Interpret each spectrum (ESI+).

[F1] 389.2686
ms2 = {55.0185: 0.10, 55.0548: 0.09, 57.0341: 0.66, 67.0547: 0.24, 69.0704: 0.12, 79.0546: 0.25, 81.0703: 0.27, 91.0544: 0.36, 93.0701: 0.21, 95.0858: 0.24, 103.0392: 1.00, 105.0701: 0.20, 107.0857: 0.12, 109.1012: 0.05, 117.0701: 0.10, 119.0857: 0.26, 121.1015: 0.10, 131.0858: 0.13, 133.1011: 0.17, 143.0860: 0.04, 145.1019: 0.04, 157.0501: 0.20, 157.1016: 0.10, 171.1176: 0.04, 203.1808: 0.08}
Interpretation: Level 3: related to FA 20:4 amide of threonine, with -H3N (-17.0265 Da). That gives C24H37O4+. The link is tentative. Eluted at 6.2 min.

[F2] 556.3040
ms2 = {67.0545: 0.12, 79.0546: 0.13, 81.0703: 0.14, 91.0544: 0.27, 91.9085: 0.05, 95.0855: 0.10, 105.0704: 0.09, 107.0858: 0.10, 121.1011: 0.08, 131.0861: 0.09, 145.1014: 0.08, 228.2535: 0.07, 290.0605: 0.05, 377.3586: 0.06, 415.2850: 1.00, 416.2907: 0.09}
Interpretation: The ion is C28H47NO8P+. Likely class: Glycerophospholipids. Estimated probability 0.91. Eluted at 6.4 min.

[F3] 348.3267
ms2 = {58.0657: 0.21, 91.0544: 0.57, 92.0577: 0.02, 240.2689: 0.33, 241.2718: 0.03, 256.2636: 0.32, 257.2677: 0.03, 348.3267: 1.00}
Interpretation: The ion is C23H42NO+. Likely class: Benzene and substituted derivatives. Estimated probability 1.00. Eluted at 6.4 min.

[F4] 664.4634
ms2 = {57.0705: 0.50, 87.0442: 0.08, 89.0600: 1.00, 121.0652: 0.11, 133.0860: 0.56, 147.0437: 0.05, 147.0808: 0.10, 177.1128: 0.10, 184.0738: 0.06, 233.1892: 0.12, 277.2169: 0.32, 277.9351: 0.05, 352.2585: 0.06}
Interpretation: Ion C34H66NO11+, likely [M+NH4]+ of C34H62O11; structure open. Estimated probability 0.96. Eluted at 6.4 min.
Ranked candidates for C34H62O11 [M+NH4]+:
Oxtoxynol-10, CC(C)(C)CC(C)(C)c1ccc(OCCOCCOCCOCCOCCOCCOCCOCCOCCOCCO)cc1: 0.48
CCCCCCCCc1ccc(OCCOCCOCCOCCOCCOCCOCCOCCOCCOCCO)cc1: 0.10
something else: 0.42

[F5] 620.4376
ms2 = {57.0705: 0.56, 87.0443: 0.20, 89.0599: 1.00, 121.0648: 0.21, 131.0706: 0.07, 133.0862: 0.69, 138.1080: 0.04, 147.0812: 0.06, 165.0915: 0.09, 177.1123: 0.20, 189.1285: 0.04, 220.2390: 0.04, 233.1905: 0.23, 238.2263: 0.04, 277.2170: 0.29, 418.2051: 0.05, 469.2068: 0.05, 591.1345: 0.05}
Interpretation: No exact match. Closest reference: Nonoxynol-9, CCCCCCCCCc1ccc(OCCOCCOCCOCCOCCOCCOCCOCCOCCO)cc1 ([M+NH4]+ 634.4525), shifted by -14.0157 (-CH2). So [M+NH4]+ of C32H58O10. Most simply one CH2 fewer (demethylated form or lower homolog), position undetermined. Treat the relationship as a lead only. Eluted at 6.4 min.

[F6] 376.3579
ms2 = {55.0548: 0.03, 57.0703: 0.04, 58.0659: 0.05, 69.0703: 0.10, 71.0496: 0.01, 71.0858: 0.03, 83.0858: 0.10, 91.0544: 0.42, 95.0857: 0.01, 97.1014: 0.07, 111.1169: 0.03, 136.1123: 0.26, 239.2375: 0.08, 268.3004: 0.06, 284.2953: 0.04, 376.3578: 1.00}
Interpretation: Ion C25H46NO+, likely [M]+ of C25H46NO; structure open. Likely class: Benzene and substituted derivatives. Estimated probability 0.73. Eluted at 6.5 min.
Ranked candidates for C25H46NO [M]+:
CCCCCCCCCCCCCCCC(O)[N+](C)(C)Cc1ccccc1 (in silico): 0.09
CCCCCCCCCCCCC(O)CCC[N+](C)(C)Cc1ccccc1 (in silico): 0.05
benzyl-(2-hydroxyhexadecan-3-yl)-dimethylazanium, CCCCCCCCCCCCCC(C(C)O)[N+](C)(C)Cc1ccccc1: 0.04
benzyl-(2-hydroxyhexadecyl)-dimethylazanium, CCCCCCCCCCCCCCC(O)C[N+](C)(C)Cc1ccccc1: 0.03
something else: 0.79

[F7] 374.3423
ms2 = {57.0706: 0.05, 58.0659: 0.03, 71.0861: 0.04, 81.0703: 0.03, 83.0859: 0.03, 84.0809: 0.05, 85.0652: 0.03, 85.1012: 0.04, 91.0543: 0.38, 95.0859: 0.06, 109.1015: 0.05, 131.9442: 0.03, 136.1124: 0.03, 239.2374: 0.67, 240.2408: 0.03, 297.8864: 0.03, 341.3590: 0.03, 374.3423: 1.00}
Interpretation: Ion C25H44NO+, likely [M]+ of C25H44NO; structure open. Likely class: Benzene and substituted derivatives. Estimated probability 0.87. Eluted at 6.5 min.
Ranked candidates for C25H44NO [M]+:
CCCCCCCCCCCC(=O)CCCC[N+](C)(C)Cc1ccccc1 (in silico): 0.15
CCCCCCCCCCCCC(=O)CCC[N+](C)(C)Cc1ccccc1 (in silico): 0.06
something else: 0.79

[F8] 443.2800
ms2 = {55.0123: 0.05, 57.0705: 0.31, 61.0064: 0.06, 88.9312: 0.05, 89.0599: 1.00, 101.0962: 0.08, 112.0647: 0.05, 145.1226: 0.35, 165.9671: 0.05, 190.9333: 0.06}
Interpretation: Ion C20H44O8P+, likely [M+H]+ of C20H43O8P; structure open. Likely class: Organic phosphoric acids and derivatives. Estimated probability 0.92. Eluted at 6.6 min.
Ranked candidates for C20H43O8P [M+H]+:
CCCCOCCOCCOP(=O)(OCCOCCCC)OCCOCCCC (in silico): 0.09
CCCCOCCOCCOP(=O)(OCCCC)OCCOCCOCCCC (in silico): 0.08
something else: 0.83

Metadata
Sample origin: Mus musculus
Mass spectrometer: Q Exactive
Extract: methanol-water (1:1)
Method: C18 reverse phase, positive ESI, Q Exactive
Material: uterus
Sex: female
Data set: ABX 3D Mouse Plates 17-21
Repository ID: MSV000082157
